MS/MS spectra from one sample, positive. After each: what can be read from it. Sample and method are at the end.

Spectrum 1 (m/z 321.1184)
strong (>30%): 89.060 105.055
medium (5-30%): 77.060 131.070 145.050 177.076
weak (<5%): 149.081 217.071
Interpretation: Best ion formula, uncertain: C13H21O9+. Retention time: 424 s.
Peaks:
177.076 C7H13O5+
149.081 C6H13O4+
145.050 C6H9O4+
131.070 C6H11O3+
105.055 C4H9O3+
89.060 C4H9O2+
77.060 C3H9O2+

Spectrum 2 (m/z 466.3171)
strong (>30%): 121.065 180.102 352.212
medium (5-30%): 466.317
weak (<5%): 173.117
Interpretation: Best ion formula, uncertain: C26H44NO6+. Retention time: 425 s.
Peaks:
466.317 precursor
352.212 C19H30NO5+
180.102 C10H14NO2+
121.065 C8H9O+

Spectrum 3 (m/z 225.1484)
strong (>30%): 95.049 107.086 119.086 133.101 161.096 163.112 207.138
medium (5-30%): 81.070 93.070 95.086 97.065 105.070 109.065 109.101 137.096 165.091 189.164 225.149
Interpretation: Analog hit: FA 18:2;O3 | [M+H-2H2O]+ | delta -68.0626 | -C5H8. (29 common, 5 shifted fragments) That gives C13H21O3+. The link is tentative. Retention time: 428 s.
Peaks:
225.149 precursor
207.138 C13H19O2+ loss of H2O
163.112 C11H15O+ loss of C2H6O2
137.096 C9H13O+ loss of C4H8O2
119.086 C9H11+
109.101 C8H13+
109.065 C7H9O+
107.086 C8H11+
105.070 C8H9+
97.065 C6H9O+
95.086 C7H11+
95.049 C6H7O+
93.070 C7H9+
81.070 C6H9+

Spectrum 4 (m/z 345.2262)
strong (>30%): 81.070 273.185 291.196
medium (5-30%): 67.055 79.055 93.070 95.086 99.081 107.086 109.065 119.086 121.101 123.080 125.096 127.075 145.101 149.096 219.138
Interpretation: Ion formula C18H33O6+; adduct and structure open. Another ion of the same compound would help confirm this. Retention time: 429 s.
Peaks:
291.196 C18H27O3+ loss of 3 H2O
273.185 C18H25O2+ loss of H8O4
149.096 C10H13O+
145.101 C11H13+
127.075 C7H11O2+
125.096 C8H13O+
123.080 C8H11O+
119.086 C9H11+
109.065 C7H9O+
107.086 C8H11+
99.081 C6H11O+
95.086 C7H11+
93.070 C7H9+
81.070 C6H9+
79.055 C6H7+
67.055 C5H7+

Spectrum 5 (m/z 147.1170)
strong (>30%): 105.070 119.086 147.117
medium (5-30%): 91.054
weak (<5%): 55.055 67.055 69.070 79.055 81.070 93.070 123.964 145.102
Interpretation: Ion formula C11H15+; adduct and structure open. Retention time: 432 s.
Peaks:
147.117 precursor
119.086 C9H11+ loss of C2H4
105.070 C8H9+ loss of C3H6
93.070 C7H9+ loss of C4H6
91.054 C7H7+ loss of C4H8
81.070 C6H9+ loss of C5H6
79.055 C6H7+ loss of C5H8
67.055 C5H7+ loss of C6H8

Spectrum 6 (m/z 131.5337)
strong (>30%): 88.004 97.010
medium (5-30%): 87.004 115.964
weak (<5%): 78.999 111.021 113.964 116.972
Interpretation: No confident match or formula. Retention time: 433 s.

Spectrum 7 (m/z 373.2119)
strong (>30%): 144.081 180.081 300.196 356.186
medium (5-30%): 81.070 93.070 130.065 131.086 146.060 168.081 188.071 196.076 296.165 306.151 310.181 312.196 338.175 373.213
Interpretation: C21H29N2O4+; most likely C21H28N2O4 as [M+H]+. No structure assigned. Retention time: 433 s.
Chance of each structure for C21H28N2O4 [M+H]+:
COC(=O)CCCCCCCC1NC(C(=O)O)Cc2c1[nH]c1ccccc21 (in silico), p=20%
something else, p=80%
Peaks:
373.213 precursor
356.186 C21H26NO4+ loss of NH3
338.175 C21H24NO3+ loss of H2O + NH3
312.196 C20H26NO2+ loss of CH3NO2
310.181 C20H24NO2+ loss of CH5NO2
300.196 C19H26NO2+ loss of C2H3NO2
296.165 C19H22NO2+ loss of C2H7NO2
196.076 C13H10NO+
188.071 C11H10NO2+
180.081 C13H10N+
168.081 C12H10N+
146.060 C9H8NO+
144.081 C10H10N+
131.086 C10H11+
130.065 C9H8N+
93.070 C7H9+
81.070 C6H9+

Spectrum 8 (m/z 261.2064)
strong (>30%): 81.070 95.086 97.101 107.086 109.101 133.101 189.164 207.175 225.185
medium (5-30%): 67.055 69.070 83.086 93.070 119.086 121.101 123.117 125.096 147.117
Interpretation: C14H29O4+; most likely C14H28O4 as [M+H]+. No structure assigned. Retention time: 435 s.
Peaks:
225.185 C14H25O2+ loss of 2 H2O
207.175 C14H23O+ loss of 3 H2O
189.164 C14H21+ loss of H8O4
147.117 C11H15+
125.096 C8H13O+
123.117 C9H15+
119.086 C9H11+
109.101 C8H13+
107.086 C8H11+
97.101 C7H13+
95.086 C7H11+
93.070 C7H9+
83.086 C6H11+
81.070 C6H9+
69.070 C5H9+
67.055 C5H7+

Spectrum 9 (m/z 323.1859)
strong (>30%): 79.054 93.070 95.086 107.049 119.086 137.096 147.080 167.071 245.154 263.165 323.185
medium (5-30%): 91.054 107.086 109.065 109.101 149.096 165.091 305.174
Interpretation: Ion formula C18H27O5+; adduct and structure open. Retention time: 436 s.
Peaks:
323.185 precursor
305.174 C18H25O4+ loss of H2O
263.165 C16H23O3+ loss of C2H4O2
245.154 C16H21O2+ loss of C2H6O3
167.071 C9H11O3+
165.091 C10H13O2+
149.096 C10H13O+
147.080 C10H11O+
137.096 C9H13O+
119.086 C9H11+
109.101 C8H13+
109.065 C7H9O+
107.086 C8H11+
107.049 C7H7O+
95.086 C7H11+
93.070 C7H9+
91.054 C7H7+
79.054 C6H7+

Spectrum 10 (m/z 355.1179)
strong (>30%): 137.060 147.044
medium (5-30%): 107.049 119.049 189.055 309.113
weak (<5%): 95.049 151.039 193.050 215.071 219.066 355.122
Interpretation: Ion formula C20H19O6+; adduct and structure open. Retention time: 437 s.
Peaks:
355.122 precursor
309.113 C19H17O4+ loss of CH2O2
219.066 C12H11O4+
189.055 C11H9O3+
147.044 C9H7O2+
137.060 C8H9O2+
119.049 C8H7O+
107.049 C7H7O+

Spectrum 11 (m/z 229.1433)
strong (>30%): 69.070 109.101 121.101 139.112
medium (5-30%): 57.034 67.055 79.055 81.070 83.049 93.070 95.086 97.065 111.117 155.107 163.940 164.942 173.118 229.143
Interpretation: Level 3: related to the [M+H-H2O]+ ion of Sebacic acid, O=C(O)CCCCCCCCC(=O)O, with +C2H4O (+44.0262 Da). (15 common, 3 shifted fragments) Ion formula C12H21O4+. The link is tentative. Retention time: 438 s.
Peaks:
229.143 precursor
139.112 C9H15O+ loss of C3H6O3
111.117 C8H15+
97.065 C6H9O+
95.086 C7H11+
93.070 C7H9+
83.049 C5H7O+
81.070 C6H9+
79.055 C6H7+
69.070 C5H9+
67.055 C5H7+

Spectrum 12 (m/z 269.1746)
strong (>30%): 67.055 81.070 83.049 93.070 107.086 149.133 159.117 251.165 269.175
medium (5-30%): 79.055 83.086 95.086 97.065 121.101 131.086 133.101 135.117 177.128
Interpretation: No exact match. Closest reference: FA 18:2;O3 ([M+H-H2O]+ 311.2217), shifted by -42.0470 (-C3H6). (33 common, 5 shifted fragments) Ion formula C15H25O4+. The formula is firmer than the structure. Retention time: 439 s.
Peaks:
269.175 precursor
251.165 C15H23O3+ loss of H2O
177.128 C12H17O+ loss of C3H8O3
159.117 C12H15+
149.133 C11H17+
131.086 C10H11+
107.086 C8H11+
97.065 C6H9O+
95.086 C7H11+
93.070 C7H9+
83.086 C6H11+
83.049 C5H7O+
81.070 C6H9+
79.055 C6H7+
67.055 C5H7+

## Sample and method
MS platform: Q Exactive
Sample metadata: material: Pickles; extract: methanol-water 1:1; method: reverse phase C18, positive ESI, Q Exactive
Dataset: Burger ingredients common human diet
Repository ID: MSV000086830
